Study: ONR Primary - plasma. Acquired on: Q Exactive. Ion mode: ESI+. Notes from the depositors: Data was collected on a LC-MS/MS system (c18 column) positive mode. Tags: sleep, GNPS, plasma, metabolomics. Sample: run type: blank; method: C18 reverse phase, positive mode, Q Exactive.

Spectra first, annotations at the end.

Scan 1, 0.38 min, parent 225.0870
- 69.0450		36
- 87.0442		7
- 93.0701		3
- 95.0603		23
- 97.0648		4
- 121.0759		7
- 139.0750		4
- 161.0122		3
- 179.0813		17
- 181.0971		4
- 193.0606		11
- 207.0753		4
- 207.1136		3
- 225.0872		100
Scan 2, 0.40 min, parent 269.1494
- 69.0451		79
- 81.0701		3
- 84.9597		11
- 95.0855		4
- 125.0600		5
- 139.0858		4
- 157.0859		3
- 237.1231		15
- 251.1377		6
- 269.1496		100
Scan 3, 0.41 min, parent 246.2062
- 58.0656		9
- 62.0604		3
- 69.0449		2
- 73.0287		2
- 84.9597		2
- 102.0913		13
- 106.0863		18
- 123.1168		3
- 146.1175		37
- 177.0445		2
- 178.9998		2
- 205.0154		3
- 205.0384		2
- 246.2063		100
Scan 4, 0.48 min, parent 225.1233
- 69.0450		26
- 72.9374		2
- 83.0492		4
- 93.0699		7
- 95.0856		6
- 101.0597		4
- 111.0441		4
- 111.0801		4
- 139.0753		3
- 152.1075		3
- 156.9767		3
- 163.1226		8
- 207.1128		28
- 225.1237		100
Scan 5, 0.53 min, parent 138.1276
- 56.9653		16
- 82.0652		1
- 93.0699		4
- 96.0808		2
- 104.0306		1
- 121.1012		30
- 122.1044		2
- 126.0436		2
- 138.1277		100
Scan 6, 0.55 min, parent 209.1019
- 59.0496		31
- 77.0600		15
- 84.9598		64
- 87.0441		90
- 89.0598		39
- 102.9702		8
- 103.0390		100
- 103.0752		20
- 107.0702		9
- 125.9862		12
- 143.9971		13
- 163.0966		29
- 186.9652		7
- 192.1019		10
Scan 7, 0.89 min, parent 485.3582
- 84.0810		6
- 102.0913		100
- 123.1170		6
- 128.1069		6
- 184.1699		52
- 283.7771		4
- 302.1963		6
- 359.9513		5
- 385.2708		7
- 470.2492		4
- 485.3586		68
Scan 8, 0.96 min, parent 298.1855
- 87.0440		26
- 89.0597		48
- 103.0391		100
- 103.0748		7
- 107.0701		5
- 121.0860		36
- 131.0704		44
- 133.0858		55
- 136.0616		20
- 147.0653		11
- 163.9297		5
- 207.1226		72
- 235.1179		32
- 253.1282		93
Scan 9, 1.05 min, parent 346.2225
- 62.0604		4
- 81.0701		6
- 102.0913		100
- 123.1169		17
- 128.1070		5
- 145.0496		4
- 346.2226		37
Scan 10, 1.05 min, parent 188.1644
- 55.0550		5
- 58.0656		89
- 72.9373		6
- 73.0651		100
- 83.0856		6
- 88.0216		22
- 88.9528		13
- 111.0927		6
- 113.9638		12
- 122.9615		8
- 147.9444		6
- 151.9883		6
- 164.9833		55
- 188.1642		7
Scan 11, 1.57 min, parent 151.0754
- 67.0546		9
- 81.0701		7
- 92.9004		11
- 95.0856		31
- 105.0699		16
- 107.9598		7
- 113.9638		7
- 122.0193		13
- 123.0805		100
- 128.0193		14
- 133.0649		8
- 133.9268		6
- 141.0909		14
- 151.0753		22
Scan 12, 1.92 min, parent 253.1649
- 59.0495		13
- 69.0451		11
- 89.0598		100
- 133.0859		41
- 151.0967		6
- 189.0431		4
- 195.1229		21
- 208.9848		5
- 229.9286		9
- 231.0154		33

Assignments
1 (225.0870): Ion C10H13N2O4+, likely [M+H]+ of C10H12N2O4; structure open. Estimated probability 0.84.
Fragment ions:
69.0450: C3H5N2+
87.0442: C4H7O2+
93.0701: C7H9+
95.0603: C5H7N2+
121.0759: C7H9N2+
139.0750: C8H11O2+
179.0813: C9H11N2O2+
181.0971: C9H13N2O2+
193.0606: C9H9N2O3+
207.0753: C10H11N2O3+
225.0872: C10H13N2O4+ precursor
2 (269.1494): Tentative composition C13H21N2O4+. Estimated probability 0.64.
Candidates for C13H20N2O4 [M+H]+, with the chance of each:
CC(C)C(OC(=O)n1ccnc1)C(=O)OC(C)(C)C, p=0.12
CC(C)(C)OC(=O)CC(C)(C)OC(=O)n1ccnc1, p=0.03
none of these, p=0.85
Fragment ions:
69.0451: C3H5N2+
81.0701: C6H9+
95.0855: C7H11+
125.0600: C7H9O2+
139.0858: C7H11N2O+
157.0859: C8H13O3+
237.1231: C12H17N2O3+
251.1377: C13H19N2O3+
269.1496: C13H21N2O4+ precursor
3 (246.2062): Ion C13H28NO3+, likely [M+H]+ of C13H27NO3; structure open.
Candidates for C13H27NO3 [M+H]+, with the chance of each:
CC1(C)CC(O)CC(C)(C)N1CCOCCO (in silico), p=0.18
CC1(C)CC(OCCO)CC(C)(C)N1CCO, p=0.05
CC(C)(O)CON1C(C)(C)CC(O)CC1(C)C, p=0.03
none of these, p=0.74
Fragment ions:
58.0656: C3H8N+
62.0604: C2H8NO+
73.0287: C3H5O2+
102.0913: C5H12NO+
106.0863: C4H12NO2+
123.1168: C9H15+
146.1175: C7H16NO2+
246.2063: C13H28NO3+ precursor
4 (225.1233): The ion is C11H17N2O3+. Estimated probability 0.99.
Fragment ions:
69.0450: C3H5N2+
83.0492: C5H7O+
93.0699: C7H9+
95.0856: C7H11+
101.0597: C5H9O2+
111.0441: C6H7O2+
111.0801: C7H11O+
139.0753: C8H11O2+
152.1075: C9H14NO+
163.1226: C10H15N2+
207.1128: C11H15N2O2+
225.1237: C11H17N2O3+ precursor
5 (138.1276): The ion is C9H16N+.
Fragment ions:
82.0652: C5H8N+
93.0699: C7H9+
96.0808: C6H10N+
121.1012: C9H13+
138.1277: C9H16N+ precursor
6 (209.1019): The ion is C8H17O6+.
Fragment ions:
59.0496: C3H7O+
77.0600: C3H9O2+
87.0441: C4H7O2+
89.0598: C4H9O2+
103.0390: C4H7O3+
103.0752: C5H11O2+
107.0702: C4H11O3+
163.0966: C7H15O4+
7 (485.3582): Ion C26H49N2O6+, likely [M+H]+ of C26H48N2O6; structure open. Estimated probability 0.98.
Candidates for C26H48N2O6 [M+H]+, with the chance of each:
CC1(C)CC(OC(=O)CCC(=O)OC2CC(C)(C)N(CCO)C(C)(C)C2)CC(C)(C)N1CCO, p=0.49
CCON1C(C)(C)CC(OC(=O)CCC(=O)OC2CC(C)(C)N(OCC)C(C)(C)C2)CC1(C)C, p=0.05
none of these, p=0.46
Fragment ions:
84.0810: C5H10N+
102.0913: C5H12NO+
123.1170: C9H15+
128.1069: C7H14NO+
184.1699: C11H22NO+
302.1963: C15H28NO5+
385.2708: C20H37N2O5+
485.3586: C26H49N2O6+ precursor
8 (298.1855): Ion C12H28NO7+, likely [M+NH4]+ of C12H24O7; structure open. Class: Carboxylic acids and derivatives.
Candidates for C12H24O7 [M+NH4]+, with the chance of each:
CCOC(=O)COCCOCCOCCOCCO, p=0.48
none of these, p=0.52
Fragment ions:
87.0440: C4H7O2+
89.0597: C4H9O2+
103.0391: C4H7O3+
103.0748: C5H11O2+
107.0701: C4H11O3+
121.0860: C5H13O3+
131.0704: C6H11O3+
133.0858: C6H13O3+
147.0653: C6H11O4+
207.1226: C9H19O5+
235.1179: C10H19O6+
253.1282: C10H21O7+
9 (346.2225): Ion C17H32NO6+, likely [M+H]+ of C17H31NO6; structure open. Estimated probability 0.99.
Candidates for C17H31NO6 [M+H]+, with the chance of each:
CC1(C)CC(OC(=O)CCC(=O)OCCO)CC(C)(C)N1CCO (in silico), p=0.16
CC1(C)CC(OCCOC(=O)CCC(=O)O)CC(C)(C)N1CCO (in silico), p=0.05
none of these, p=0.79
Fragment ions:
62.0604: C2H8NO+
81.0701: C6H9+
102.0913: C5H12NO+
123.1169: C9H15+
128.1070: C7H14NO+
145.0496: C6H9O4+
346.2226: C17H32NO6+ precursor
10 (188.1644): Ion C10H22NO2+, likely [M+H]+ of C10H21NO2; structure open.
Fragment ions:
55.0550: C4H7+
58.0656: C3H8N+
73.0651: C4H9O+
83.0856: C6H11+
188.1642: C10H22NO2+ precursor
11 (151.0754): The ion is C9H11O2+.
Candidates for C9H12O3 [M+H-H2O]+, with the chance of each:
4-(cyclopenten-1-yl)-4-oxobutanoic acid, O=C(O)CCC(=O)C1=CCCC1, p=0.12
3-(4-oxocyclohex-2-en-1-yl)propanoic acid, O=C(O)CCC1C=CC(=O)CC1, p=0.08
none of these, p=0.80
Fragment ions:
67.0546: C5H7+
81.0701: C6H9+
95.0856: C7H11+
105.0699: C8H9+
123.0805: C8H11O+
133.0649: C9H9O+
151.0753: C9H11O2+ precursor
12 (253.1649): Ion C11H25O6+, likely [M+H]+ of C11H24O6; structure open. Class: Organooxygen compounds.
Candidates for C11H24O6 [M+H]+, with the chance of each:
CC(CO)OCCOCCOCCOCCO (in silico), p=0.11
none of these, p=0.89
Fragment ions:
59.0495: C3H7O+
89.0598: C4H9O2+
133.0859: C6H13O3+
151.0967: C6H15O4+
195.1229: C8H19O5+
